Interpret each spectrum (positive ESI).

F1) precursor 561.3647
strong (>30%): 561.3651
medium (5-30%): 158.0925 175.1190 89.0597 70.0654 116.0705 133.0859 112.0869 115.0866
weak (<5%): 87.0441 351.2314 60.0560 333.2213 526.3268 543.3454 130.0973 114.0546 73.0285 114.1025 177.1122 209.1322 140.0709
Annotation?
Likely formula C30H48N4O6 ([M+H]+, ion C30H49N4O6+). (p = 0.84). It comes off at 3.8 min.
Fragment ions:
70.0654 = C4H8N+
73.0285 = C3H5O2+
87.0441 = C4H7O2+
112.0869 = C5H10N3+
114.0546 = C5H8NO2+
114.1025 = C5H12N3+
115.0866 = C5H11N2O+
116.0705 = C5H10NO2+
130.0973 = C5H12N3O+
140.0709 = C7H10NO2+
158.0925 = C6H12N3O2+
175.1190 = C6H15N4O2+
209.1322 = C16H17+
351.2314 = C24H31O2+
526.3268 = C30H44N3O5+
561.3651 = precursor
Candidates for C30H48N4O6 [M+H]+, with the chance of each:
CC(CCC(=O)NC(CCCNC(=N)N)C(=O)O)C1CCC2C3C(=O)CC4CC(=O)CCC4(C)C3CC(O)C12C (in silico), p=0.18
something else, p=0.82

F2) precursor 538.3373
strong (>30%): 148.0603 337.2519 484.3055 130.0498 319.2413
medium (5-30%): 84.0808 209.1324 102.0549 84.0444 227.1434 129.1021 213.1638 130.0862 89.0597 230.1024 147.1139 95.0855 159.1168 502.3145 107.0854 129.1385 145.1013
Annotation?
Glu-CA, CC(CCC(=O)NC(CCC(=O)O)C(=O)O)C1CCC2C3C(O)CC4CC(O)CCC4(C)C3CC(O)C12C or a close isomer (C29H47NO8, [M+H]+). (p = 0.93). It comes off at 3.9 min.
Fragment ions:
84.0444 = C4H6NO+
84.0808 = C5H10N+
95.0855 = C7H11+
102.0549 = C4H8NO2+
107.0854 = C8H11+
130.0498 = C5H8NO3+
130.0862 = C6H12NO2+
145.1013 = C11H13+
148.0603 = C5H10NO4+
159.1168 = C12H15+
209.1324 = C16H17+
213.1638 = C16H21+
227.1434 = C16H19O+
230.1024 = C10H16NO5+
484.3055 = C29H42NO5+
502.3145 = C29H44NO6+
Candidates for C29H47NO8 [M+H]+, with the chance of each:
Glu-CA, CC(CCC(=O)NC(CCC(=O)O)C(=O)O)C1CCC2C3C(O)CC4CC(O)CCC4(C)C3CC(O)C12C, p=0.36
something else, p=0.64

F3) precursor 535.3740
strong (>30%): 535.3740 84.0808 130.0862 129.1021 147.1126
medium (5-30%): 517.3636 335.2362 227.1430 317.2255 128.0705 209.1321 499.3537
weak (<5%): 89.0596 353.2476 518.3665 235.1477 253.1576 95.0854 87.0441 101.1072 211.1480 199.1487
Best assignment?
Level 3: related to the [M+H]+ ion of Lys-bMCA, CC(CCC(=O)NC(CCCCN)C(=O)O)C1CCC2C3C(O)C(O)C4CC(O)CCC4(C)C3CCC12C, with -H2 (-2.0157 Da). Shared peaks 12, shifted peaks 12. Ion C30H51N2O6+, neutral C30H50N2O6. Reads as two fewer hydrogens (one more ring or double bond). The scaffold is a hypothesis. It comes off at 3.9 min.
Fragment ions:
84.0808 = C5H10N+
95.0854 = C7H11+
101.1072 = C5H13N2+
128.0705 = C6H10NO2+
129.1021 = C6H13N2O+
130.0862 = C6H12NO2+
147.1126 = C6H15N2O2+
199.1487 = C15H19+
209.1321 = C16H17+
211.1480 = C16H19+
227.1430 = C16H19O+
499.3537 = C30H47N2O4+
517.3636 = C30H49N2O5+
535.3740 = precursor

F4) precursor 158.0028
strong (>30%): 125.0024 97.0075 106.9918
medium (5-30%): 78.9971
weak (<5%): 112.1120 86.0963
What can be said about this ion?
Unassigned. It comes off at 3.9 min.

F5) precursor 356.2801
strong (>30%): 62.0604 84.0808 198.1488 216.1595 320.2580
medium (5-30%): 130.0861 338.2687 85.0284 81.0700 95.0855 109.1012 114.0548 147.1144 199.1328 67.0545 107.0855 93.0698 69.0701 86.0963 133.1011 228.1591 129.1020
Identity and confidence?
Composition C20H38NO4+; not identified further. Class: Organonitrogen compounds. (p = 1.00). It comes off at 3.9 min.
Fragment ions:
62.0604 = C2H8NO+
67.0545 = C5H7+
69.0701 = C5H9+
81.0700 = C6H9+
84.0808 = C5H10N+
85.0284 = C4H5O2+
86.0963 = C5H12N+
93.0698 = C7H9+
95.0855 = C7H11+
107.0855 = C8H11+
109.1012 = C8H13+
114.0548 = C5H8NO2+
130.0861 = C6H12NO2+
198.1488 = C11H20NO2+
199.1328 = C11H19O3+
216.1595 = C11H22NO3+
228.1591 = C12H22NO3+
320.2580 = C20H34NO2+
338.2687 = C20H36NO3+

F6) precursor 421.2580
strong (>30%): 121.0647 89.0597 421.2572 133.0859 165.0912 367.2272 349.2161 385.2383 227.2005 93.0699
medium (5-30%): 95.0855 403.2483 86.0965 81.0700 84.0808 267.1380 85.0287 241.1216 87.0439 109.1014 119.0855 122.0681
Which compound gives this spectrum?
Precursor ion composition C24H37O6+; no structure assigned. It comes off at 4.0 min.
Fragment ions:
81.0700 = C6H9+
85.0287 = C4H5O2+
87.0439 = C4H7O2+
93.0699 = C7H9+
95.0855 = C7H11+
109.1014 = C8H13+
119.0855 = C9H11+
121.0647 = C8H9O+
165.0912 = C10H13O2+
227.2005 = C14H27O2+
349.2161 = C24H29O2+
367.2272 = C24H31O3+
385.2383 = C24H33O4+
403.2483 = C24H35O5+
421.2572 = precursor

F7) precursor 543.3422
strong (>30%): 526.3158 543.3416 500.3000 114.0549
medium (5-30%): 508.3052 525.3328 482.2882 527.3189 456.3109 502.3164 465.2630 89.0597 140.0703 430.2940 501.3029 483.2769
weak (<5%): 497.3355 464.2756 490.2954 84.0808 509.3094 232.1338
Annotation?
Composition C31H47N2O6+; not identified further. (p = 0.92). It comes off at 4.0 min.
Fragment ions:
84.0808 = C5H10N+
114.0549 = C5H8NO2+
140.0703 = C7H10NO2+
430.2940 = C26H40NO4+
456.3109 = C28H42NO4+
465.2630 = C29H37O5+
482.2882 = C29H40NO5+
490.2954 = C31H40NO4+
497.3355 = C30H45N2O4+
500.3000 = C29H42NO6+
502.3164 = C29H44NO6+
508.3052 = C31H42NO5+
525.3328 = C31H45N2O5+
526.3158 = C31H44NO6+
543.3416 = precursor

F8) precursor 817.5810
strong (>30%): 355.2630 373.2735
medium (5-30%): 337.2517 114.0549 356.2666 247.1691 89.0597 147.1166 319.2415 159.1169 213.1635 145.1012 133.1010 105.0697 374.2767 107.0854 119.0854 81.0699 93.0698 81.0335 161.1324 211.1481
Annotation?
Composition C48H81O10+; not identified further. (p = 1.00). It comes off at 4.0 min.
Fragment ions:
81.0335 = C5H5O+
81.0699 = C6H9+
93.0698 = C7H9+
105.0697 = C8H9+
107.0854 = C8H11+
119.0854 = C9H11+
145.1012 = C11H13+
147.1166 = C11H15+
159.1169 = C12H15+
161.1324 = C12H17+
211.1481 = C16H19+
213.1635 = C16H21+
247.1691 = C16H23O2+
319.2415 = C24H31+
337.2517 = C24H33O+
355.2630 = C24H35O2+
373.2735 = C24H37O3+
Candidates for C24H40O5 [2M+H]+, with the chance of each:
Muricholic acid, CC(CCC(=O)O)C1CCC2C3C(O)C(O)C4CC(O)CCC4(C)C3CCC12C, p=0.30
3a,4b,7a-trihydroxy-5b-cholanoic acid, CC(CCC(=O)O)C1CCC2C3C(O)CC4C(O)C(O)CCC4(C)C3CCC12C, p=0.03
something else, p=0.67

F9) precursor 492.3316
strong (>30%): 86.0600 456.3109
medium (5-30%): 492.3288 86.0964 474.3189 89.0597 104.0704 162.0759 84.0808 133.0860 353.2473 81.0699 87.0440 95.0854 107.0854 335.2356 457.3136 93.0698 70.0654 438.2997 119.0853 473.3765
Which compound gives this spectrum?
Composition C28H46NO6+; not identified further. (p = 0.98). It comes off at 4.0 min.
Fragment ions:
70.0654 = C4H8N+
81.0699 = C6H9+
84.0808 = C5H10N+
86.0600 = C4H8NO+
86.0964 = C5H12N+
87.0440 = C4H7O2+
93.0698 = C7H9+
95.0854 = C7H11+
104.0704 = C4H10NO2+
107.0854 = C8H11+
119.0853 = C9H11+
162.0759 = C6H12NO4+
438.2997 = C28H40NO3+
456.3109 = C28H42NO4+
474.3189 = C28H44NO5+
492.3288 = precursor

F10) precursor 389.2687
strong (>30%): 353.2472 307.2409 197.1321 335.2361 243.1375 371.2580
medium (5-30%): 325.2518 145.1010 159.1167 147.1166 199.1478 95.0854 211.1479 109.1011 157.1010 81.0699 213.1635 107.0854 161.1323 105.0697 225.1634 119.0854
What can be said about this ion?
[M+H-H2O]+, C24H38O5, CC(CCC(=O)O)C1CCC2C3C(O)CC4CC(O)CCC4(C)C3CC(=O)C12C, 3-alpha-7-beta-12-keto [level 2]. It comes off at 4.1 min.
Fragment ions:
105.0697 = C8H9+
107.0854 = C8H11+
119.0854 = C9H11+
145.1010 = C11H13+
147.1166 = C11H15+
157.1010 = C12H13+
159.1167 = C12H15+
161.1323 = C12H17+
197.1321 = C15H17+
199.1478 = C15H19+
211.1479 = C16H19+
213.1635 = C16H21+
225.1634 = C17H21+
243.1375 = C16H19O2+
307.2409 = C23H31+
325.2518 = C23H33O+
335.2361 = C24H31O+
353.2472 = C24H33O2+
371.2580 = C24H35O3+

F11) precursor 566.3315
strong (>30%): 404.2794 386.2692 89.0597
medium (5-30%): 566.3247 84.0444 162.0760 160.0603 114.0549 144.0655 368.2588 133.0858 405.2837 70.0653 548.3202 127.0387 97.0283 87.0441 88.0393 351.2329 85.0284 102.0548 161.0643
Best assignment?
Ion formula probably C30H48NO9+. (p = 0.70). It comes off at 4.1 min.
Fragment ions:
70.0653 = C4H8N+
84.0444 = C4H6NO+
85.0284 = C4H5O2+
87.0441 = C4H7O2+
88.0393 = C3H6NO2+
89.0597 = C4H9O2+
97.0283 = C5H5O2+
102.0548 = C4H8NO2+
114.0549 = C5H8NO2+
127.0387 = C6H7O3+
144.0655 = C6H10NO3+
160.0603 = C6H10NO4+
162.0760 = C6H12NO4+
368.2588 = C24H34NO2+
386.2692 = C24H36NO3+
404.2794 = C24H38NO4+
548.3202 = C30H46NO8+

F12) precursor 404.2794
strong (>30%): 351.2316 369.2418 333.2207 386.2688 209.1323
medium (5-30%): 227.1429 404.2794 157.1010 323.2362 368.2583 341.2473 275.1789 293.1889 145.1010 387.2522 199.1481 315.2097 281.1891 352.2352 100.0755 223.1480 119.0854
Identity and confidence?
Composition C24H38NO4+; not identified further. (p = 1.00). It comes off at 4.1 min.
Fragment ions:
100.0755 = C5H10NO+
119.0854 = C9H11+
145.1010 = C11H13+
157.1010 = C12H13+
199.1481 = C15H19+
209.1323 = C16H17+
227.1429 = C16H19O+
275.1789 = C21H23+
293.1889 = C21H25O+
315.2097 = C24H27+
323.2362 = C23H31O+
333.2207 = C24H29O+
341.2473 = C23H33O2+
351.2316 = C24H31O2+
368.2583 = C24H34NO2+
369.2418 = C24H33O3+
386.2688 = C24H36NO3+
387.2522 = C24H35O4+
404.2794 = precursor

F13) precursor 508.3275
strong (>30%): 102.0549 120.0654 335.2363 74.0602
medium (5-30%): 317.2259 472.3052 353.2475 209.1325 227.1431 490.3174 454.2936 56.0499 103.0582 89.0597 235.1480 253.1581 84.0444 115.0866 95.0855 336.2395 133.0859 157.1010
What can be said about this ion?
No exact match. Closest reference: Thr-bMCA, CC(O)C(NC(=O)CCC(C)C1CCC2C3C(O)C(O)C4CC(O)CCC4(C)C3CCC12C)C(=O)O ([M+H]+ 510.3425), shifted by -2.0157 (-H2). (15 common, 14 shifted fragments) Likely C28H45NO7, observed as [M+H]+. The scaffold is a hypothesis. It comes off at 4.1 min.
Fragment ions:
95.0855 = C7H11+
102.0549 = C4H8NO2+
120.0654 = C4H10NO3+
157.1010 = C12H13+
209.1325 = C16H17+
227.1431 = C16H19O+
235.1480 = C18H19+
253.1581 = C18H21O+
454.2936 = C28H40NO4+
472.3052 = C28H42NO5+

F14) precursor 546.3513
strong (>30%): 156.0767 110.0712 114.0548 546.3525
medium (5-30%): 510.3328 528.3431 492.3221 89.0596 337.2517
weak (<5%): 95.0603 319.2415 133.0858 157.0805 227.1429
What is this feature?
Likely formula C30H47N3O6 ([M+H]+, ion C30H48N3O6+). Class: Steroids and steroid derivatives. (p = 0.95). It comes off at 4.1 min.
Fragment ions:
110.0712 = C5H8N3+
114.0548 = C5H8NO2+
156.0767 = C6H10N3O2+
337.2517 = C24H33O+
492.3221 = C30H42N3O3+
510.3328 = C30H44N3O4+
528.3431 = C30H46N3O5+
546.3525 = precursor
Candidates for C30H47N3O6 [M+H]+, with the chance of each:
His-CA, CC(CCC(=O)NC(Cc1cnc[nH]1)C(=O)O)C1CCC2C3C(O)CC4CC(O)CCC4(C)C3CC(O)C12C, p=0.14
His-bMCA, CC(CCC(=O)NC(Cc1cnc[nH]1)C(=O)O)C1CCC2C3C(O)C(O)C4CC(O)CCC4(C)C3CCC12C (in silico), p=0.08
something else, p=0.78

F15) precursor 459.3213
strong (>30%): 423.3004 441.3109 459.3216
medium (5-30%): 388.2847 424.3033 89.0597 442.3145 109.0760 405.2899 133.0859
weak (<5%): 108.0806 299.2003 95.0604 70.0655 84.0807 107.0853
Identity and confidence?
Composition C27H43N2O4+; not identified further. (p = 0.97). It comes off at 4.1 min.
Fragment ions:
109.0760 = C6H9N2+
388.2847 = C24H38NO3+
405.2899 = C27H37N2O+
423.3004 = C27H39N2O2+
441.3109 = C27H41N2O3+
459.3216 = precursor

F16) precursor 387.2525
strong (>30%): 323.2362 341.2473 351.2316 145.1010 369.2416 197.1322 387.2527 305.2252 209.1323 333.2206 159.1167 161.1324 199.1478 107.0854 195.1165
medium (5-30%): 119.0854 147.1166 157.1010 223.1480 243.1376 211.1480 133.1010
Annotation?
Composition C24H35O4+; not identified further. (p = 1.00). It comes off at 4.1 min.
Fragment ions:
107.0854 = C8H11+
119.0854 = C9H11+
145.1010 = C11H13+
147.1166 = C11H15+
157.1010 = C12H13+
159.1167 = C12H15+
161.1324 = C12H17+
195.1165 = C15H15+
197.1322 = C15H17+
199.1478 = C15H19+
209.1323 = C16H17+
211.1480 = C16H19+
223.1480 = C17H19+
243.1376 = C16H19O2+
305.2252 = C23H29+
323.2362 = C23H31O+
333.2206 = C24H29O+
341.2473 = C23H33O2+
351.2316 = C24H31O2+
369.2416 = C24H33O3+
387.2527 = precursor

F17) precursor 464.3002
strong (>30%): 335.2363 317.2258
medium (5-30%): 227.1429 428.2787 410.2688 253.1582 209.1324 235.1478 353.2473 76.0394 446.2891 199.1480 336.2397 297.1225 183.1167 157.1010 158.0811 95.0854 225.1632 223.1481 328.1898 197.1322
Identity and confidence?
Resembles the [M+H]+ spectrum of glycocholic acid (CC(CCC(O)=NCC(=O)O)C1CCC2C3C(O)CC4CC(O)CCC4(C)C3CC(O)C12C, m/z 466.3163); the precursor differs by -H2. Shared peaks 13, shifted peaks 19. Formula C26H41NO6, [M+H]+. Treat the relationship as a lead only. It comes off at 4.2 min.
Fragment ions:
76.0394 = C2H6NO2+
157.1010 = C12H13+
158.0811 = C7H12NO3+
183.1167 = C14H15+
197.1322 = C15H17+
199.1480 = C15H19+
209.1324 = C16H17+
223.1481 = C17H19+
225.1632 = C17H21+
227.1429 = C16H19O+
235.1478 = C18H19+
253.1582 = C18H21O+
317.2258 = C24H29+
335.2363 = C24H31O+
353.2473 = C24H33O2+
410.2688 = C26H36NO3+
428.2787 = C26H38NO4+
446.2891 = C26H40NO5+

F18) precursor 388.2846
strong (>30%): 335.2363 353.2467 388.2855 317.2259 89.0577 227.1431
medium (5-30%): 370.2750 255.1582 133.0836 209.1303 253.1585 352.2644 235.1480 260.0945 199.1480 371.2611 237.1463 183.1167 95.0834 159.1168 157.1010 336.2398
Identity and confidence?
Composition C24H38NO3+; not identified further. (p = 1.00). It comes off at 4.2 min.
Fragment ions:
157.1010 = C12H13+
159.1168 = C12H15+
183.1167 = C14H15+
199.1480 = C15H19+
227.1431 = C16H19O+
317.2259 = C24H29+
335.2363 = C24H31O+
352.2644 = C24H34NO+
353.2467 = C24H33O2+
370.2750 = C24H36NO2+
388.2855 = precursor

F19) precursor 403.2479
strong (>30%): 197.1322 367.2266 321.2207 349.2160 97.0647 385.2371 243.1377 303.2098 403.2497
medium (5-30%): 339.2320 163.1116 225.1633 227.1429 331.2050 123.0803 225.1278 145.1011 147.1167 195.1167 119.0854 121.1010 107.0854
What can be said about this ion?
Likely formula C24H34O5 ([M+H]+, ion C24H35O5+). (p = 0.87). It comes off at 4.2 min.
Fragment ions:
97.0647 = C6H9O+
107.0854 = C8H11+
119.0854 = C9H11+
121.1010 = C9H13+
123.0803 = C8H11O+
145.1011 = C11H13+
147.1167 = C11H15+
163.1116 = C11H15O+
195.1167 = C15H15+
197.1322 = C15H17+
225.1278 = C16H17O+
225.1633 = C17H21+
227.1429 = C16H19O+
243.1377 = C16H19O2+
303.2098 = C23H27+
321.2207 = C23H29O+
331.2050 = C24H27O+
339.2320 = C23H31O2+
349.2160 = C24H29O2+
367.2266 = C24H31O3+
385.2371 = C24H33O4+
403.2497 = precursor
Candidates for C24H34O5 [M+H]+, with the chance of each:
7alpha-Hydroxy-3,12-dioxochol-4-en-24-oic Acid, CC(CCC(=O)O)C1CCC2C3C(O)CC4=CC(=O)CCC4(C)C3CC(=O)C12C, p=0.10
CC12C(=O)CC3C(C(=O)CC4(C)CC(=O)CCC34C)C1CCC2CCCC(=O)O, p=0.04
3,12,15-Trioxo-5beta-cholan-24-oic Acid, CC(CCC(=O)O)C1CC(=O)C2C3CCC4CC(=O)CCC4(C)C3CC(=O)C12C, p=0.03
CC(CCC(=O)O)C1CCC2C3CCC4=C(O)C(=O)CCC4(C)C3CC(=O)C12C, p=0.03
something else, p=0.80

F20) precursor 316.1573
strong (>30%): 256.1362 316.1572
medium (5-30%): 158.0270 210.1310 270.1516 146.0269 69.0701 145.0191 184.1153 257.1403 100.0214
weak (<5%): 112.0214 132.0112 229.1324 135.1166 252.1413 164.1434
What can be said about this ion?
Formula C15H25NO4S ([M+H]+), rings plus double bonds: 4. No structure assigned. It comes off at 4.2 min.
Fragment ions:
69.0701 = C5H9+
100.0214 = C4H6NS+
146.0269 = C5H8NO2S+
158.0270 = C6H8NO2S+
184.1153 = C10H18NS+
210.1310 = C12H20NS+
256.1362 = C13H22NO2S+
270.1516 = C14H24NO2S+
316.1572 = precursor

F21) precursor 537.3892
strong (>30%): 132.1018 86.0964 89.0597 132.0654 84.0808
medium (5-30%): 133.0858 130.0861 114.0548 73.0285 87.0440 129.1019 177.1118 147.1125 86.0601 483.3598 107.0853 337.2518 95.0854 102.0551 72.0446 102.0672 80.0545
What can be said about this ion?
Likely formula C30H52N2O6 ([M+H]+, ion C30H53N2O6+). Class: Steroids and steroid derivatives. (p = 0.80). It comes off at 4.2 min.
Fragment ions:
72.0446 = C3H6NO+
73.0285 = C3H5O2+
84.0808 = C5H10N+
86.0601 = C4H8NO+
86.0964 = C5H12N+
87.0440 = C4H7O2+
95.0854 = C7H11+
102.0551 = C4H8NO2+
107.0853 = C8H11+
114.0548 = C5H8NO2+
129.1019 = C6H13N2O+
130.0861 = C6H12NO2+
132.0654 = C5H10NO3+
132.1018 = C6H14NO2+
147.1125 = C6H15N2O2+
483.3598 = C30H47N2O3+

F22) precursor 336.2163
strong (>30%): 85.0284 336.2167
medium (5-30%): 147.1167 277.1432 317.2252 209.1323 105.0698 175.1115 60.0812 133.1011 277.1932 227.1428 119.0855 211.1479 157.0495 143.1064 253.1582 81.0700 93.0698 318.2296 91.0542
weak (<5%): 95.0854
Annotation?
Composition C19H30NO4+; not identified further. (p = 1.00). It comes off at 4.2 min.
Fragment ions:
60.0812 = C3H10N+
81.0700 = C6H9+
85.0284 = C4H5O2+
91.0542 = C7H7+
93.0698 = C7H9+
95.0854 = C7H11+
105.0698 = C8H9+
119.0855 = C9H11+
143.1064 = C8H15O2+
147.1167 = C11H15+
157.0495 = C7H9O4+
175.1115 = C12H15O+
209.1323 = C16H17+
211.1479 = C16H19+
227.1428 = C16H19O+
253.1582 = C18H21O+
277.1432 = C16H21O4+
336.2167 = precursor

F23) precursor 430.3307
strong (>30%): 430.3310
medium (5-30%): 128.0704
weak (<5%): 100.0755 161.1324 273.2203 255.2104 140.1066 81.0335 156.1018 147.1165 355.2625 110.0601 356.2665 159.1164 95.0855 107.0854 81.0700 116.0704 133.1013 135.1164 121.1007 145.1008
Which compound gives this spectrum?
Likely formula C27H43NO3 ([M+H]+, ion C27H44NO3+). (p = 0.93). It comes off at 4.3 min.
Fragment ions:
81.0335 = C5H5O+
100.0755 = C5H10NO+
110.0601 = C6H8NO+
128.0704 = C6H10NO2+
140.1066 = C8H14NO+
147.1165 = C11H15+
156.1018 = C8H14NO2+
161.1324 = C12H17+
255.2104 = C19H27+
273.2203 = C19H29O+
355.2625 = C24H35O2+
430.3310 = precursor

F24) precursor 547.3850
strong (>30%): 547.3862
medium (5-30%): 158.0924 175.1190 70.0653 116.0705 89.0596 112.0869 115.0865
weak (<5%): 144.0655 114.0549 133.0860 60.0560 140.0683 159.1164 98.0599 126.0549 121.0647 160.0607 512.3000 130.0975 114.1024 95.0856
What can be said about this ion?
Likely formula C30H50N4O5 ([M+H]+, ion C30H51N4O5+). (p = 0.81). It comes off at 4.3 min.
Fragment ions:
70.0653 = C4H8N+
95.0856 = C7H11+
98.0599 = C5H8NO+
112.0869 = C5H10N3+
114.0549 = C5H8NO2+
114.1024 = C5H12N3+
115.0865 = C5H11N2O+
116.0705 = C5H10NO2+
121.0647 = C8H9O+
126.0549 = C6H8NO2+
130.0975 = C5H12N3O+
140.0683 = C5H8N4O+•
144.0655 = C6H10NO3+
158.0924 = C6H12N3O2+
159.1164 = C12H15+
160.0607 = C6H10NO4+
175.1190 = C6H15N4O2+
547.3862 = precursor

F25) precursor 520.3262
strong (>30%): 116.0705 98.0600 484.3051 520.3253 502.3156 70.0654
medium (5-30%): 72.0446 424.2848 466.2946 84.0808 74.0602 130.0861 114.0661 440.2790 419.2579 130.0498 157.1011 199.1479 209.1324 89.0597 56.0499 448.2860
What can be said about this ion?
Likely formula C29H45NO7 ([M+H]+, ion C29H46NO7+). (p = 0.82). It comes off at 4.3 min.
Fragment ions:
56.0499 = C3H6N+
70.0654 = C4H8N+
72.0446 = C3H6NO+
74.0602 = C3H8NO+
84.0808 = C5H10N+
98.0600 = C5H8NO+
116.0705 = C5H10NO2+
130.0498 = C5H8NO3+
130.0861 = C6H12NO2+
157.1011 = C12H13+
199.1479 = C15H19+
209.1324 = C16H17+
419.2579 = C28H35O3+
424.2848 = C27H38NO3+
440.2790 = C27H38NO4+
448.2860 = C29H38NO3+
466.2946 = C29H40NO4+
484.3051 = C29H42NO5+
502.3156 = C29H44NO6+
520.3253 = precursor

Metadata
Organism or sample type: Homo sapiens
Instrument: Q Exactive
Study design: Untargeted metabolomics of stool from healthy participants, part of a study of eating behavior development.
Material: stool
Extract: ethanol-water (9:1)
Method: C18 RP-UHPLC, Q Exactive, positive mode
Clinical group: healthy
Dataset: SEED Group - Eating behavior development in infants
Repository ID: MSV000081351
